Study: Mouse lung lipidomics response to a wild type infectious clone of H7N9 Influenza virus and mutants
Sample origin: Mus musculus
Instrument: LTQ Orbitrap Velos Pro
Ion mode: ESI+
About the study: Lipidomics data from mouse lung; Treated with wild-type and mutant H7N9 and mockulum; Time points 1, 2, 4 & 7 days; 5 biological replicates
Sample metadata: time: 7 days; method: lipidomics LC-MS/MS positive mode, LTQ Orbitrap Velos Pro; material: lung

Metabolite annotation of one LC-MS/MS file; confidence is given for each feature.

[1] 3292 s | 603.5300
93.0695, int 18 <C7H9+>
95.0851, int 86 <C7H11+>
97.1008, int 28 <C7H13+>
107.0850, int 16 <C8H11+>
109.1007, int 54 <C8H13+>
111.1162, int 15 <C8H15+>
121.1005, int 27 <C9H13+>
123.1162, int 34 <C9H15+>
135.1161, int 23 <C10H15+>
137.1318, int 15 <C10H17+>
149.1316, int 13 <C11H17+>
263.2355, int 15 <C18H31O+>
265.2509, int 13 <C18H33O+>
603.5308, int 100 <C39H71O4+ precursor>
Annotation: Ion C39H71O4+, likely [M+H-H2O]+ of C39H72O5; structure open.

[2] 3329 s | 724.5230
91.0538, int 5 <C7H7+>
95.0851, int 5 <C7H11+>
105.0693, int 5 <C8H9+>
107.0850, int 4 <C8H11+>
119.0848, int 8 <C9H11+>
121.1004, int 5 <C9H13+>
129.0538, int 6 <C6H9O3+>
133.1004, int 6 <C10H13+>
184.0720, int 7 <C5H15NO4P+>
203.1779, int 14 <C15H23+>
266.2825, int 12 <C18H36N+>
269.2248, int 8 <C20H29+>
361.2715, int 100 <C23H37O3+>
364.2587, int 33 <C18H39NO4P+>
Annotation: The ion is C41H75NO7P+.

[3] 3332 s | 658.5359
91.0538, int 7 <C7H7+>
95.0850, int 14 <C7H11+>
105.0692, int 5 <C8H9+>
109.1009, int 11 <C8H13+>
117.0689, int 6 <C9H9+>
121.1015, int 5 <C9H13+>
133.1003, int 6 <C10H13+>
171.1156, int 6 <C13H15+>
185.1303, int 5
266.2828, int 46 <C18H36N+>
293.2245, int 5 <C22H29+>
311.2354, int 6 <C22H31O+>
313.2718, int 100 <C19H37O3+>
385.2701, int 8 <C25H37O3+>
Annotation: The ion is C41H72NO5+.

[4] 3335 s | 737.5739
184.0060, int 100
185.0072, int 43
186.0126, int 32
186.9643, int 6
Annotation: Unassigned.

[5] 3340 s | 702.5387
95.0850, int 6 <C7H11+>
97.1007, int 4 <C7H13+>
109.1006, int 4 <C8H13+>
121.1006, int 4
123.1161, int 2
135.1160, int 4 <C10H15+>
184.0721, int 4
265.2506, int 4 <C18H33O+>
266.2827, int 15 <C18H36N+>
292.2977, int 4 <C20H38N+>
313.2719, int 40 <C19H37O3+>
339.2874, int 100 <C21H39O3+>
364.2588, int 16 <C18H39NO4P+>
390.2744, int 6 <C20H41NO4P+>
Annotation: The ion is C39H77NO7P+.

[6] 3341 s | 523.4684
95.0852, int 100 <C7H11+>
97.1008, int 25 <C7H13+>
109.1007, int 62 <C8H13+>
111.1163, int 12 <C8H15+>
123.1161, int 32 <C9H15+>
137.1318, int 13 <C10H17+>
151.1474, int 4 <C11H19+>
193.1936, int 3
211.2043, int 11 <C14H27O+>
239.2356, int 7 <C16H31O+>
267.2102, int 2
523.4687, int 22 <C33H63O4+ precursor>
Annotation: The ion is C33H63O4+.

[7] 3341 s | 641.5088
95.0851, int 8 <C7H11+>
109.1007, int 8 <C8H13+>
161.1315, int 6 <C12H17+>
173.1311, int 6 <C13H17+>
199.1470, int 7 <C15H19+>
213.1622, int 11 <C16H21+>
227.1779, int 13 <C17H23+>
269.2245, int 18 <C20H29+>
283.2413, int 12 <C21H31+>
293.2245, int 38 <C22H29+>
311.2353, int 90 <C22H31O+>
313.2719, int 66 <C19H37O3+>
385.2716, int 13 <C25H37O3+>
641.5090, int 100 <C41H69O5+ precursor>
Annotation: Best ion formula, uncertain: C41H69O5+.

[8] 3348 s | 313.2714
95.0851, int 59 <C7H11+>
97.1007, int 17 <C7H13+>
103.0750, int 10 <C5H11O2+>
109.1007, int 34 <C8H13+>
111.1163, int 4 <C8H15+>
117.0905, int 5 <C6H13O2+>
121.1003, int 2 <C9H13+>
123.1162, int 14 <C9H15+>
131.1060, int 2
137.1319, int 4 <C10H17+>
151.1473, int 2
239.2355, int 4 <C16H31O+ (loss of C3H6O2)>
257.2459, int 20 <C16H33O2+ (loss of C3H4O)>
313.2720, int 100 <C19H37O3+ precursor>
Annotation: The ion is C19H37O3+.

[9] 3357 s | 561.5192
91.0542, int 10 <C7H7+>
93.0694, int 48 <C7H9+>
95.0852, int 100 <C7H11+>
97.0644, int 36 <C6H9O+>
97.1007, int 37 <C7H13+>
107.0850, int 42 <C8H11+>
109.1007, int 60 <C8H13+>
111.1162, int 9 <C8H15+>
119.0849, int 9 <C9H11+>
121.1005, int 53 <C9H13+>
123.1161, int 25 <C9H15+>
135.1160, int 38 <C10H15+>
149.1317, int 19 <C11H17+>
279.2668, int 66 <C19H35O+>
Annotation: Best ion formula, uncertain: C37H69O3+.

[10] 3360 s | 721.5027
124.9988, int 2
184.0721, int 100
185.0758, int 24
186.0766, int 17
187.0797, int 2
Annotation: Unassigned.

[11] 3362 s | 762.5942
100.1117, int 12 <C6H14N+>
184.0722, int 100 <C5H15NO4P+>
185.0759, int 21
186.0766, int 9
762.5894, int 2 <C42H85NO8P+ precursor>
Annotation: phosphatidylcholine; PC 34:0; C42H84NO8P; [M+H]+. Only the total of carbons and double bonds is known.

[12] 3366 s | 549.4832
93.0695, int 6 <C7H9+>
95.0851, int 50 <C7H11+>
97.1008, int 22 <C7H13+>
109.1007, int 33 <C8H13+>
111.1162, int 10 <C8H15+>
121.1006, int 22 <C9H13+>
123.1161, int 23 <C9H15+>
135.1161, int 23 <C10H15+>
137.1317, int 15 <C10H17+>
149.1317, int 11 <C11H17+>
219.2094, int 8 <C16H27+>
237.2198, int 17 <C16H29O+>
239.2354, int 11 <C16H31O+>
549.4844, int 100 <C35H65O4+ precursor>
Annotation: Ion C35H65O4+, likely [M+H-H2O]+ of C35H66O5; structure open. Class: Glycerolipids.

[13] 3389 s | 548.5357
252.2668, int 11 <C17H34N+>
264.2670, int 100 <C18H34N+>
282.2775, int 18 <C18H36NO+>
284.2927, int 3
530.5257, int 2
548.5364, int 5 <C36H70NO2+ precursor>
Annotation: Level 3: Cer 18:1;O2/18:0 | C36H71NO3 | [M+H-H2O]+.

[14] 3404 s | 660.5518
91.0536, int 10 <C7H7+>
93.0695, int 8 <C7H9+>
95.0857, int 9 <C7H11+>
119.0848, int 10 <C9H11+>
121.1005, int 16 <C9H13+>
133.1003, int 15 <C10H13+>
135.1162, int 10 <C10H15+>
203.1773, int 20
269.2249, int 17 <C20H29+>
287.2364, int 18 <C20H31O+>
313.2733, int 13 <C19H37O3+>
339.2876, int 100 <C21H39O3+>
361.2723, int 18 <C23H37O3+>
387.2842, int 10
Annotation: [M+NH4]+ of DG 18:1_20:4, C41H70O5 (rule-based lipid annotation).

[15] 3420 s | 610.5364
149.0439, int 16 <C5H9O5+>
221.0831, int 27
239.0927, int 11
264.2675, int 17 <C18H34N+>
281.0490, int 15
283.2617, int 13 <C18H35O2+>
285.0080, int 26
299.0602, int 18
313.2722, int 53 <C19H37O3+>
337.2715, int 52 <C21H37O3+>
355.0677, int 100
400.9840, int 13
415.0331, int 7
575.4973, int 20
Annotation: Formula only (level 4): ion C37H72NO5+; adduct uncertain.

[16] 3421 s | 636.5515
93.0694, int 6 <C7H9+>
95.0851, int 24 <C7H11+>
97.1007, int 11 <C7H13+>
107.0849, int 7 <C8H11+>
109.1006, int 18 <C8H13+>
121.1005, int 14 <C9H13+>
123.1160, int 10 <C9H15+>
135.1160, int 13 <C10H15+>
149.1316, int 8 <C11H17+>
263.2354, int 9 <C18H31O+>
265.2511, int 9 <C18H33O+>
337.2714, int 96 <C21H37O3+>
339.2874, int 100 <C21H39O3+>
601.5142, int 24 <C39H69O4+ (loss of H2O + NH3)>
Annotation: diacylglycerol; DG 18:1_18:2; C39H70O5; [M+NH4]+.

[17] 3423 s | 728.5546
95.0851, int 9 <C7H11+>
97.1007, int 5 <C7H13+>
109.1007, int 6 <C8H13+>
121.1005, int 5 <C9H13+>
135.1161, int 4 <C10H15+>
266.2826, int 4 <C18H36N+>
292.2983, int 8 <C20H38N+>
294.3138, int 11 <C20H40N+>
337.2717, int 100 <C21H37O3+>
339.2876, int 83 <C21H39O3+>
364.2589, int 7 <C18H39NO4P+>
365.3029, int 43 <C23H41O3+>
390.2744, int 13 <C20H41NO4P+>
392.2903, int 17 <C20H43NO4P+>
Annotation: Ion C41H79NO7P+, likely [M+H]+ of C41H78NO7P; structure open. Class: Glycerophospholipids.

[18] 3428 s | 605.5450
93.0695, int 10 <C7H9+>
95.0851, int 73 <C7H11+>
97.1007, int 38 <C7H13+>
109.1007, int 50 <C8H13+>
111.1162, int 21 <C8H15+>
121.1006, int 30 <C9H13+>
123.1161, int 25 <C9H15+>
135.1161, int 28 <C10H15+>
137.1317, int 11 <C10H17+>
149.1317, int 13 <C11H17+>
247.2404, int 12 <C18H31+>
265.2512, int 24 <C18H33O+>
267.2667, int 9 <C18H35O+>
605.5467, int 100 <C39H73O4+ precursor>
Annotation: Ion C39H73O4+, likely [M+H-H2O]+ of C39H74O5; structure open. Class: Glycerolipids.

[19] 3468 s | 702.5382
95.0850, int 16 <C7H11+>
97.1007, int 9 <C7H13+>
107.0850, int 5 <C8H11+>
109.1006, int 11 <C8H13+>
111.1161, int 4 <C8H15+>
121.1005, int 11 <C9H13+>
123.1160, int 5 <C9H15+>
135.1160, int 11 <C10H15+>
184.0719, int 11 <C5H15NO4P+>
265.2506, int 4 <C18H33O+>
266.2824, int 34 <C18H36N+>
313.2718, int 20 <C19H37O3+>
339.2873, int 100 <C21H39O3+>
364.2587, int 16 <C18H39NO4P+>
Annotation: Ion C39H77NO7P+, likely [M+H]+ of C39H76NO7P; structure open.

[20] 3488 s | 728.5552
95.0851, int 14 <C7H11+>
109.1007, int 10 <C8H13+>
121.1004, int 7 <C9H13+>
146.9809, int 8
184.0720, int 10 <C5H15NO4P+>
266.2824, int 7 <C18H36N+>
292.2984, int 11 <C20H38N+>
294.3132, int 14 <C20H40N+>
337.2715, int 94 <C21H37O3+>
339.2875, int 100 <C21H39O3+>
364.2591, int 9 <C18H39NO4P+>
365.3026, int 47 <C23H41O3+>
390.2743, int 18 <C20H41NO4P+>
392.2897, int 16 <C20H43NO4P+>
Annotation: Ion C41H79NO7P+, likely [M+H]+ of C41H78NO7P; structure open.
